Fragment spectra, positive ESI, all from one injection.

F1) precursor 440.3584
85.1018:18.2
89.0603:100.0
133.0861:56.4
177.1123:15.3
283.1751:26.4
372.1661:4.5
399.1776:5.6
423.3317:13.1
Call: C22H50NO7+; most likely C22H46O7 as [M+NH4]+. No structure assigned. Estimated probability 0.98. RT 10.2 min.
Fragment ions: m/z 423.3317 C22H47O7+ (loss of NH3); m/z 283.1751 C12H27O7+; m/z 177.1123 C8H17O4+; m/z 133.0861 C6H13O3+; m/z 89.0603 C4H9O2+; m/z 85.1018 C6H13+
Chance of each structure for C22H46O7 [M+NH4]+: 45% CCCCCCCCCCOCCOCCOCCOCCOCCOCCO; 6% CC(C)CCCCCCCOCCOCCOCCOCCOCCOCCO; 49% other

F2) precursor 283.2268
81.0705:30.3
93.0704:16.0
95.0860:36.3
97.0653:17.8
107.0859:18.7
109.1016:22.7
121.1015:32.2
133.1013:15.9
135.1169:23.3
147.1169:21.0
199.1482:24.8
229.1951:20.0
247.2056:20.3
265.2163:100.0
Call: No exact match. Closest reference: FA 18:2;O ([M+H]+ 297.2424), shifted by -14.0157 (-CH2). So [M+H]+ of C17H30O3. Reads as one CH2 fewer (demethylated form or lower homolog). The formula is firmer than the structure. RT 10.2 min.
Fragment ions: m/z 265.2163 C17H29O2+ (loss of H2O); m/z 247.2056 C17H27O+ (loss of 2 H2O); m/z 229.1951 C17H25+ (loss of 3 H2O); m/z 147.1169 C11H15+; m/z 135.1169 C10H15+; m/z 133.1013 C10H13+; m/z 121.1015 C9H13+; m/z 109.1016 C8H13+; m/z 107.0859 C8H11+; m/z 97.0653 C6H9O+; m/z 95.0860 C7H11+; m/z 93.0704 C7H9+; m/z 81.0705 C6H9+

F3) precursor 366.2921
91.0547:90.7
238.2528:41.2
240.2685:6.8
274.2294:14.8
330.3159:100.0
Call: C23H41ClN+; most likely C23H40ClN as [M+H]+. No structure assigned. Likely class: Benzene and substituted derivatives. Estimated probability 0.95. RT 10.3 min.
Fragment ions: m/z 330.3159 C23H40N+ (loss of HCl); m/z 274.2294 C16H33ClN+ (loss of C7H8); m/z 240.2685 C16H34N+; m/z 238.2528 C16H32N+; m/z 91.0547 C7H7+

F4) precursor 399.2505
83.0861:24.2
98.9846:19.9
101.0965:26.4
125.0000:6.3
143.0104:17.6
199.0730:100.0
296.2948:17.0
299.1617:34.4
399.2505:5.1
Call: Putatively Tri(butoxyethyl)phosphate (C18H39O7P, [M+H]+): O=P(OCCOCCCC)(OCCOCCCC)OCCOCCCC. Belongs to Organic phosphoric acids and derivatives. RT 10.2 min.
Fragment ions: m/z 399.2505 C18H40O7P+ precursor; m/z 299.1617 C12H28O6P+ (*OP(=O)(OCCOCCCC)OCCOCCCC); m/z 199.0730 C6H16O5P+; m/z 143.0104 C2H8O5P+; m/z 125.0000 C2H6O4P+; m/z 101.0965 C6H13O+ (*CCOCCCC); m/z 98.9846 H4O4P+; m/z 83.0861 C6H11+

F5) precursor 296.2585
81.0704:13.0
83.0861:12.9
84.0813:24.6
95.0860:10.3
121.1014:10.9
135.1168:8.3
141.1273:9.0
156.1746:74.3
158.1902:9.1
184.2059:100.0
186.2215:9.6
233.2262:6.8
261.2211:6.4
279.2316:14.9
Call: The ion is C18H34NO2+. Estimated probability 0.96. RT 10.2 min.
Fragment ions: m/z 261.2211 C18H29O+ (loss of H2O + NH3); m/z 233.2262 C17H29+ (loss of CH5NO2); m/z 186.2215 C12H28N+; m/z 184.2059 C12H26N+; m/z 158.1902 C10H24N+; m/z 156.1746 C10H22N+; m/z 141.1273 C9H17O+; m/z 135.1168 C10H15+; m/z 121.1014 C9H13+; m/z 95.0860 C7H11+; m/z 84.0813 C5H10N+; m/z 83.0861 C6H11+; m/z 81.0704 C6H9+

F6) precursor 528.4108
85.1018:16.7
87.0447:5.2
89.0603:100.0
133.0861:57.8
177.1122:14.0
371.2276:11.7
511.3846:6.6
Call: C26H58NO9+; most likely C26H54O9 as [M+NH4]+. No structure assigned. Likely class: Organooxygen compounds. Estimated probability 1.00. RT 10.2 min.
Fragment ions: m/z 511.3846 C26H55O9+ (loss of NH3); m/z 371.2276 C16H35O9+; m/z 177.1122 C8H17O4+; m/z 133.0861 C6H13O3+; m/z 89.0603 C4H9O2+; m/z 87.0447 C4H7O2+; m/z 85.1018 C6H13+
Chance of each structure for C26H54O9 [M+NH4]+: 46% CCCCCCCCCCOCCOCCOCCOCCOCCOCCOCCOCCO; 5% CC(C)CCCCCCCOCCOCCOCCOCCOCCOCCOCCOCCO; 49% other

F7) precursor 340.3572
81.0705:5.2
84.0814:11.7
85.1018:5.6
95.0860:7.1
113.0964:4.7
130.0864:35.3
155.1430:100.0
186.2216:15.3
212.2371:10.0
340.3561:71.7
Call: The ion is C22H46NO+. Estimated probability 1.00. RT 10.3 min.
Fragment ions: m/z 340.3561 C22H46NO+ precursor; m/z 212.2371 C14H30N+; m/z 186.2216 C12H28N+; m/z 155.1430 C10H19O+; m/z 113.0964 C7H13O+; m/z 95.0860 C7H11+; m/z 85.1018 C6H13+; m/z 84.0814 C5H10N+; m/z 81.0705 C6H9+

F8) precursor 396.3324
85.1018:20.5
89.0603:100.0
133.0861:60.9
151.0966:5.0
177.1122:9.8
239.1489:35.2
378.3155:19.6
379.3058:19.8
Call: C20H46NO6+; most likely C20H42O6 as [M+NH4]+. No structure assigned. Likely class: Organooxygen compounds. Estimated probability 0.95. RT 10.2 min.
Fragment ions: m/z 379.3058 C20H43O6+ (loss of NH3); m/z 239.1489 C10H23O6+; m/z 177.1122 C8H17O4+; m/z 151.0966 C6H15O4+; m/z 133.0861 C6H13O3+; m/z 89.0603 C4H9O2+; m/z 85.1018 C6H13+
Chance of each structure for C20H42O6 [M+NH4]+: 52% 2-[2-[2-[2-(2-decoxyethoxy)ethoxy]ethoxy]ethoxy]ethanol, CCCCCCCCCCOCCOCCOCCOCCOCCO; 6% CCCCC(C)CCCCOCCOCCOCCOCCOCCO; 5% CCCCCCC(C)CCOCCOCCOCCOCCOCCO; 4% CC(C)CCCCCCCOCCOCCOCCOCCOCCO; 4% CCCCCC(C)CCCOCCOCCOCCOCCOCCO; 29% other

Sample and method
Source given for the study: environmental samples
MS platform: Q Exactive
Preparation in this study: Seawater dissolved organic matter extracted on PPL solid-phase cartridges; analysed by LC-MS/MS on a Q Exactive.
Sample metadata: setting: coastal survey (MBHUI); material: seawater dissolved organic matter (PPL extract); extract: PPL solid phase extraction
Dataset: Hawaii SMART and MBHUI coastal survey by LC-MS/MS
